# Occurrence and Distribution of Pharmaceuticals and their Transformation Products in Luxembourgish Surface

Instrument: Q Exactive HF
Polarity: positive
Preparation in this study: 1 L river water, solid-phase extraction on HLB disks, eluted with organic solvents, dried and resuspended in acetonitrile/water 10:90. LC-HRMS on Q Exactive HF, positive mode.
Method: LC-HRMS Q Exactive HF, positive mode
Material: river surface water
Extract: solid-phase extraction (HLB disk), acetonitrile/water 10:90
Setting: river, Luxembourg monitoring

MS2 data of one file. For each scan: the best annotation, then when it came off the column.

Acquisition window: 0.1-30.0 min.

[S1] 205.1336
205.1337 | 999 C12H17N2O+ (precursor); 160.0759 | 567 C10H10NO+ (C2H7N lost); 58.0654 | 118 C3H8N+ (C9H9NO lost); 190.9848 | 25; 187.0757 | 21; 159.1169 | 21; 144.9976 | 20; 163.0755 | 18; 187.1119 | 15; 163.1118 | 14
Interpretation: Likely formula C12H16N2O ([M+H]+, ion C12H17N2O+). Class: Indoles and derivatives. Confidence 0.93. RT = 6.23 min.
Ranked candidates for C12H16N2O [M+H]+: 0.10 Psilocin, CN(C)CCc1c[nH]c2cccc(O)c12; 0.04 CN(C)CCC1C(=O)Nc2ccccc21 (in silico); 0.04 Bufotenine, CN(C)CCc1c[nH]c2ccc(O)cc12; 0.82 something else

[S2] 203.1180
203.1181 | 999 C12H15N2O+ (precursor); 144.0810 | 285 C10H10N+ (C2H5NO lost); 144.9976 | 91; 106.0653 | 80 C7H8N+ (C5H7NO lost); 161.1078 | 69 C10H13N2+ (C2H2O lost); 132.0810 | 30 C9H10N+ (C3H5NO lost); 185.1328 | 29; 98.0601 | 28 C5H8NO+ (C7H7N lost); 157.1012 | 27; 161.0964 | 26 C11H13O+ (CH2N2 lost)
Interpretation: The ion is C12H15N2O+. Confidence 1.00. RT = 5.75 min

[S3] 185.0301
121.0320 | 999 C4H9O2S+ (CH4OS lost); 105.0371 | 803 C4H9OS+ (CH4O2S lost); 185.0303 | 460 C5H13O3S2+ (precursor); 170.9972 | 96; 65.0058 | 84 CH5OS+ (C4H8O2S lost); 62.9901 | 72 CH3OS+ (C4H10O2S lost); 143.0024 | 62; 88.0342 | 60; 139.0949 | 50; 144.9976 | 49
Interpretation: Likely formula C5H12O3S2 ([M+H]+, ion C5H13O3S2+). Confidence 0.93. RT = 2.97 min.
Ranked candidates for C5H12O3S2 [M+H]+: 0.10 1-methylsulfinyl-3-methylsulfonylpropane, CS(=O)CCCS(C)(=O)=O; 0.90 something else

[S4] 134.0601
134.0604 | 999 C8H8NO+ (precursor); 79.0544 | 69 C6H7+ (C2HNO lost); 106.0653 | 67 C7H8N+ (CO lost); 98.0965 | 21; 106.0735 | 13; 95.0493 | 11 C6H7O+ (C2HN lost); 117.0701 | 6
Interpretation: The ion is C8H8NO+. Confidence 1.00. RT = 4.00 min.
Ranked candidates: 0.32 4-(Methylamino)benzoic acid, CNc1ccc(C(=O)O)cc1 as [M+H-H2O]+; 0.07 4-(Aminomethyl)benzoic acid, NCc1ccc(C(=O)O)cc1 as [M+H-H2O]+; 0.04 N-Methylanthranilic Acid, CNc1ccccc1C(=O)O as [M+H-H2O]+; 0.03 2-Oxindole, O=C1Cc2ccccc2N1 as [M+H]+; 0.54 something else

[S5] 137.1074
137.1076 | 999 C8H13N2+ (precursor); 95.0857 | 32 C7H11+ (CH2N2 lost); 81.0700 | 27 C6H9+ (C2H4N2 lost); 95.0606 | 25 C5H7N2+ (C3H6 lost); 109.0650 | 21; 109.0763 | 14 C6H9N2+ (C2H4 lost); 67.0544 | 14 C5H7+ (C3H6N2 lost); 109.1013 | 12; 119.0607 | 9; 122.0365 | 7
Interpretation: The ion is C8H13N2+. Confidence 0.99. RT = 3.41 min

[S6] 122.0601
122.0603 | 999 C7H8NO+ (precursor); 80.0497 | 102 C5H6N+ (C2H2O lost); 94.0654 | 47 C6H8N+ (CO lost); 79.0544 | 14 C6H7+ (HNCO lost); 94.0733 | 12; 105.0336 | 12 C7H5O+ (NH3 lost); 107.0733 | 12; 95.0494 | 12 C6H7O+ (HCN lost); 104.0577 | 11; 107.9716 | 9
Interpretation: The ion is C7H8NO+. Confidence 1.00. RT = 5.37 min

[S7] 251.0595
156.0115 | 999 C6H6NO2S+ (C4H5N3 lost); 251.0599 | 258 C10H11N4O2S+ (precursor); 108.0445 | 175 C6H6NO+ (C4H5N3OS lost); 96.0557 | 139 C4H6N3+ (C6H5NO2S lost); 94.0653 | 103 C6H8N+ (C4H3N3O2S lost); 176.0126 | 84; 92.0497 | 82 C6H6N+ (C4H5N3O2S lost); 98.9844 | 79; 206.9801 | 74; 174.0222 | 49
Interpretation: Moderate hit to Sulfadiazine, c1ccnc(NS(=O)(=O)c2ccc(N)cc2)n1; C10H10N4O2S as [M+H]+. The formula is firmer than the structure. Compound class: Benzene and substituted derivatives. RT = 8.02 min

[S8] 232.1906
232.1910 | 999 C12H26NO3+ (precursor); 127.1120 | 106 C8H15O+ (C4H11NO2 lost); 214.1805 | 106 C12H24NO2+ (H2O lost); 57.0338 | 92 C3H5O+ (C9H21NO2 lost); 106.0866 | 25 C4H12NO2+ (C8H14O lost); 214.0979 | 20; 174.1282 | 15; 88.0758 | 14 C4H10NO+ (C8H16O2 lost); 109.1014 | 8 C8H13+ (C4H13NO3 lost); 204.1134 | 8
Interpretation: Likely formula C12H25NO3 ([M+H]+, ion C12H26NO3+). Confidence 0.84. RT = 8.26 min

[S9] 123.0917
123.0918 | 999 C7H11N2+ (precursor); 81.0700 | 49 C6H9+ (CH2N2 lost); 72.9373 | 21; 95.0857 | 20; 67.0544 | 19 C5H7+ (C2H4N2 lost); 80.0496 | 17 C5H6N+ (C2H5N lost); 90.9478 | 17; 95.0494 | 17; 82.0527 | 16; 81.0449 | 16 C4H5N2+ (C3H6 lost)
Interpretation: The ion is C7H11N2+. Confidence 0.97. RT = 2.34 min

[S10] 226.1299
181.1087 | 999 C8H13N4O+ (CH3NO lost); 226.1305 | 539 C9H16N5O2+ (precursor); 191.0930 | 469 C9H11N4O+ (H2O + NH3 lost); 208.1197 | 445 C9H14N5O+ (H2O lost); 212.0398 | 83; 91.0545 | 81; 141.1026 | 36; 86.0963 | 24; 72.0442 | 23; 209.1037 | 16
Interpretation: Likely formula C9H15N5O2 ([M+H]+, ion C9H16N5O2+). Confidence 0.98. RT = 3.59 min

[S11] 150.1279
150.1280 | 999 C10H16N+ (precursor); 80.0496 | 241 C5H6N+ (C5H10 lost); 71.0856 | 34 C5H11+ (C5H5N lost); 117.9587 | 26; 122.0318 | 25; 104.9635 | 20; 117.9460 | 20; 122.0604 | 18; 90.9478 | 15; 135.9565 | 12
Interpretation: The ion is C10H16N+. Confidence 0.99. RT = 7.73 min.
Ranked candidates for C10H16N [M]+: 0.16 1-pentylpyridin-1-ium, CCCCC[n+]1ccccc1; 0.11 1-(3-methylbutyl)pyridin-1-ium, CC(C)CC[n+]1ccccc1; 0.04 1-(2-methylbutyl)pyridin-1-ium, CCC(C)C[n+]1ccccc1; 0.69 something else

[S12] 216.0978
198.0876 | 999 C8H12N3O3+ (H2O lost); 180.0770 | 572 C8H10N3O2+ (2 H2O lost); 216.0980 | 480 C8H14N3O4+ (precursor); 87.0442 | 318 C4H7O2+ (C4H7N3O2 lost); 128.0820 | 215 C5H10N3O+ (C3H4O3 lost); 171.0113 | 196; 112.0507 | 136 C4H6N3O+ (C4H8O3 lost); 146.0927 | 132 C5H12N3O2+ (C3H2O2 lost); 188.1031 | 121 C7H14N3O3+ (CO lost); 111.0554 | 120 C5H7N2O+ (C3H7NO3 lost)
Interpretation: Likely formula C8H13N3O4 ([M+H]+, ion C8H14N3O4+). Confidence 0.89. RT = 2.35 min

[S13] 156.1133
58.0654 | 999 C3H8N+ (C4H6N2O lost); 156.1135 | 764 C7H14N3O+ (precursor); 138.1028 | 87 C7H12N3+ (H2O lost); 83.0493 | 77 C5H7O+ (C2H7N3 lost); 138.0552 | 22; 70.0652 | 19; 100.0759 | 17; 138.1280 | 15; 110.0603 | 14; 69.0701 | 13
Interpretation: The ion is C7H14N3O+. Confidence 0.99. RT = 3.08 min

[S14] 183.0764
165.0662 | 999 C8H9N2O2+ (H2O lost); 183.0766 | 504 C8H11N2O3+ (precursor); 137.0712 | 430 C7H9N2O+ (CH2O2 lost); 160.0127 | 65; 165.1024 | 58; 95.0856 | 45 C7H11+ (CN2O3 lost); 165.0910 | 43; 154.9075 | 41; 144.9975 | 40; 123.0805 | 33
Interpretation: The ion is C8H11N2O3+. Confidence 1.00. RT = 3.26 min

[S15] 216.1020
216.1023 | 999 C13H14NO2+ (precursor); 121.0650 | 283 C8H9O+ (C5H5NO lost); 185.0839 | 172 C12H11NO+•; 96.0446 | 68 C5H6NO+ (C8H8O lost); 198.0555 | 48; 186.0916 | 18 C12H12NO+ (CH2O lost); 133.0650 | 16 C9H9O+ (C4H5NO lost); 81.0337 | 13 C5H5O+ (C8H9NO lost); 173.1329 | 11; 156.0810 | 10
Interpretation: The ion is C13H14NO2+. Confidence 0.99. RT = 7.71 min

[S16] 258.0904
156.0117 | 999 C6H6NO2S+ (C4H10N2O lost); 103.0868 | 261 C4H11N2O+ (C6H5NO2S lost); 85.0762 | 120 C4H9N2+ (C6H7NO3S lost); 258.0909 | 95 C10H16N3O3S+ (precursor); 108.0447 | 59 C6H6NO+ (C4H10N2O2S lost); 214.0645 | 40; 92.0496 | 36; 59.0607 | 25; 68.0498 | 11
Interpretation: Likely formula C10H15N3O3S ([M+H]+, ion C10H16N3O3S+). Class: Benzene and substituted derivatives. Confidence 0.99. RT = 5.23 min

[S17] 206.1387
101.0599 | 999 C5H9O2+ (C4H11NO2 lost); 206.1389 | 690 C9H20NO4+ (precursor); 188.1284 | 680 C9H18NO3+ (H2O lost); 171.1256 | 185; 128.1072 | 145 C7H14NO+ (C2H6O3 lost); 144.1021 | 85 C7H14NO2+ (C2H6O2 lost); 98.0966 | 81 C6H12N+ (C3H8O4 lost); 86.0602 | 70 C4H8NO+ (C5H12O3 lost); 70.0653 | 59 C4H8N+ (C5H12O4 lost); 130.0865 | 36
Interpretation: Likely formula C9H19NO4 ([M+H]+, ion C9H20NO4+). Confidence 0.95. RT = 2.44 min

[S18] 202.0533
93.0575 | 999 C6H7N+•; 120.0810 | 297 C8H10N+ (H2O3S lost); 156.0117 | 161 C6H6NO2S+ (C2H6O lost); 202.0536 | 90 C8H12NO3S+ (precursor); 138.0918 | 72 C8H12NO+ (O2S lost); 92.0497 | 42 C6H6N+ (C2H6O3S lost); 108.0446 | 38; 94.0654 | 37; 174.0225 | 35; 110.0603 | 27
Interpretation: Likely formula C8H11NO3S ([M+H]+, ion C8H12NO3S+). Class: Benzene and substituted derivatives. Confidence 1.00. RT = 4.85 min

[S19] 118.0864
118.0864 | 999 C5H12NO2+ (precursor); 60.0447 | 128 C2H6NO+ (C3H6O lost); 58.0654 | 104 C3H8N+ (C2H4O2 lost); 100.0759 | 103 C5H10NO+ (H2O lost); 86.0966 | 100; 59.0732 | 77; 72.0809 | 66 C4H10N+ (CH2O2 lost); 70.0653 | 33 C4H8N+ (CH4O2 lost); 59.0494 | 33 C3H7O+ (C2H5NO lost); 56.0498 | 26 C3H6N+ (C2H6O2 lost)
Interpretation: The ion is C5H12NO2+. Confidence 1.00. RT = 2.48 min

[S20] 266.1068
266.1073 | 999 C11H16N5OS+ (precursor); 194.0499 | 390 C7H8N5S+ (C4H8O lost); 58.0654 | 295 C3H8N+; 182.0499 | 81 C6H8N5S+ (C5H8O lost); 248.0966 | 57 C11H14N5S+ (H2O lost); 208.0655 | 11; 231.0704 | 11; 251.9341 | 8; 112.0870 | 8; 248.1278 | 6
Interpretation: Likely formula C11H15N5OS ([M+H]+, ion C11H16N5OS+). Confidence 0.76. RT = 5.88 min.
Ranked candidates for C11H15N5OS [M+H]+: 0.49 CSc1nc(NCC=C(C)CO)c2[nH]cnc2n1; 0.51 something else

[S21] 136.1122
136.1123 | 999 C9H14N+ (precursor); 107.0732 | 92 C7H9N+•; 108.0810 | 38 C7H10N+ (C2H4 lost); 91.0543 | 24 C7H7+ (C2H7N lost); 80.0496 | 14 C5H6N+ (C4H8 lost); 109.0108 | 13; 94.0652 | 13 C6H8N+ (C3H6 lost); 108.0445 | 12; 118.0652 | 11; 93.0574 | 11 C6H7N+•
Interpretation: The ion is C9H14N+. Confidence 0.99. RT = 3.91 min

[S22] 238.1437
91.0544 | 999 C7H7+ (C6H13NO3 lost); 238.1440 | 840 C13H20NO3+ (precursor); 146.0814 | 241 C6H12NO3+ (C7H8 lost); 130.0865 | 105 C6H12NO2+ (C7H8O lost); 103.0392 | 20; 128.0709 | 19; 220.1335 | 17; 136.1124 | 13; 102.0914 | 12; 112.0761 | 12
Interpretation: The ion is C13H20NO3+. Confidence 0.99. RT = 6.78 min

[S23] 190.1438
190.1440 | 999 C9H20NO3+ (precursor); 172.1334 | 873 C9H18NO2+ (H2O lost); 114.0915 | 222 C6H12NO+ (C3H8O2 lost); 154.1230 | 137 C9H16NO+ (2 H2O lost); 144.1020 | 94 C7H14NO2+ (C2H6O lost); 58.0653 | 43; 101.0599 | 42; 96.0810 | 40; 126.0915 | 38 C7H12NO+ (C2H8O2 lost); 70.0652 | 34
Interpretation: Level 3: related to the [M+H]+ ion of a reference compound, CCCNC(C=O)C(O)C(O)C(O)CO, with -O2 (-31.9898 Da). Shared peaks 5, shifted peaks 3. Ion C9H20NO3+, neutral C9H19NO3. Treat the relationship as a lead only. RT = 2.34 min

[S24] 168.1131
168.1135 | 999 C8H14N3O+ (precursor); 153.0900 | 80 C7H11N3O+•; 98.0966 | 61 C6H12N+ (C2H2N2O lost); 140.0709 | 44; 90.9479 | 30; 150.1032 | 22 C8H12N3+ (H2O lost); 150.0917 | 17; 140.1185 | 16 C7H14N3+ (CO lost); 55.0545 | 16 C4H7+ (C4H7N3O lost); 126.0915 | 16 C7H12NO+ (CH2N2 lost)
Interpretation: Likely formula C8H13N3O ([M+H]+, ion C8H14N3O+). Confidence 0.94. RT = 7.54 min

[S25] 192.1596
192.1597 | 999 C9H22NO3+ (precursor); 174.1492 | 326 C9H20NO2+ (H2O lost); 119.0494 | 96; 156.1386 | 82 C9H18NO+ (2 H2O lost); 116.1071 | 57 C6H14NO+ (C3H8O2 lost); 59.0494 | 47 C3H7O+ (C6H15NO2 lost); 98.0967 | 46 C6H12N+ (C3H10O3 lost); 134.1178 | 41 C6H16NO2+ (C3H6O lost); 102.0916 | 20 C5H12NO+ (C4H10O2 lost); 174.0916 | 19
Interpretation: Likely formula C9H21NO3 ([M+H]+, ion C9H22NO3+). Class: Organonitrogen compounds. Confidence 0.95. RT = 2.52 min.
Ranked candidates for C9H21NO3 [M+H]+: 0.36 Triisopropanolamine, CC(O)CN(CC(C)O)CC(C)O; 0.64 something else

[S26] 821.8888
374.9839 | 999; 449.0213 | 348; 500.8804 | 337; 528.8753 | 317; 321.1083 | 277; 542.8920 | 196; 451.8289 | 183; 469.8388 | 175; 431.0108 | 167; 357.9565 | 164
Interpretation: The ion is C30H19Br2ClF3N3NaO6S+. Class: Benzene and substituted derivatives. Confidence 1.00. RT = 5.67 min

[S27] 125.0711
125.0712 | 999 C6H9N2O+ (precursor); 82.0528 | 320; 111.0235 | 174; 96.0684 | 67; 83.0605 | 52 C4H7N2+ (C2H2O lost); 79.0544 | 49; 97.0649 | 49; 81.0449 | 36 C4H5N2+ (C2H4O lost); 107.0857 | 31; 97.0286 | 27
Interpretation: The ion is C6H9N2O+. Confidence 0.92. RT = 6.40 min.
Ranked candidates for C6H8N2O [M+H]+: 0.06 1-(1H-imidazol-5-yl)propan-2-one, CC(=O)Cc1cnc[nH]1; 0.05 3-(1H-imidazol-5-yl)propanal, O=CCCc1cnc[nH]1; 0.03 2-(1H-pyrrol-2-ylamino)acetaldehyde, O=CCNc1ccc[nH]1; 0.86 something else

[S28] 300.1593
300.1596 | 999 C18H22NO3+ (precursor); 243.1019 | 400 C15H15O3+ (C3H7N lost); 199.0757 | 257 C13H11O2+ (C5H11NO lost); 183.0807 | 122 C13H11O+ (C5H11NO2 lost); 58.0654 | 95 C3H8N+; 225.0914 | 42 C15H13O2+ (C3H9NO lost); 211.0756 | 39 C14H11O2+ (C4H11NO lost); 193.0653 | 37; 241.0860 | 13; 215.1072 | 12
Interpretation: Likely formula C18H21NO3 ([M+H]+, ion C18H22NO3+). Class: Morphinans. Confidence 0.99. RT = 7.71 min.
Ranked candidates for C18H21NO3 [M+H]+: 0.27 Codeine, COc1ccc2c3c1OC1C(O)C=CC4C(C2)N(C)CCC341; 0.13 COC1=CCC2C3Cc4ccc(O)c5c4C2(CCN3C)C1O5; 0.12 COc1ccc2c3c1OC1C(O)C=CC4C(C)N(C)C2CC341; 0.09 COc1cc2c(c3c1O3)CC1C3C=CC(O)CC23CCN1C; 0.08 Pseudocodeine, COc1ccc2c3c1OC1C=CC(O)C4C(C2)N(C)CCC314; 0.31 something else

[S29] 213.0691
213.0695 | 999 C9H13N2O2S+ (precursor); 133.0763 | 983 C8H9N2+ (CH4O2S lost); 185.1037 | 724; 134.0840 | 286 C8H10N2+•; 170.0801 | 99; 88.0759 | 47 C4H10NO+ (C5H3NOS lost); 144.9977 | 29; 106.0653 | 25; 118.0655 | 18; 168.0770 | 11
Interpretation: Likely formula C9H12N2O2S ([M+H]+, ion C9H13N2O2S+). Confidence 0.93. RT = 6.05 min

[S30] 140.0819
140.0821 | 999 C6H10N3O+ (precursor); 70.0653 | 205 C4H8N+ (C2H2N2O lost); 112.0871 | 78 C5H10N3+ (CO lost); 71.0605 | 28 C3H7N2+ (C3H3NO lost); 112.0758 | 18; 122.0602 | 17; 70.0402 | 16; 95.0857 | 11; 98.0602 | 10 C5H8NO+ (CH2N2 lost); 69.0337 | 10 C4H5O+ (C2H5N3 lost)
Interpretation: Likely formula C6H9N3O ([M+H]+, ion C6H10N3O+). Confidence 0.93. RT = 3.36 min
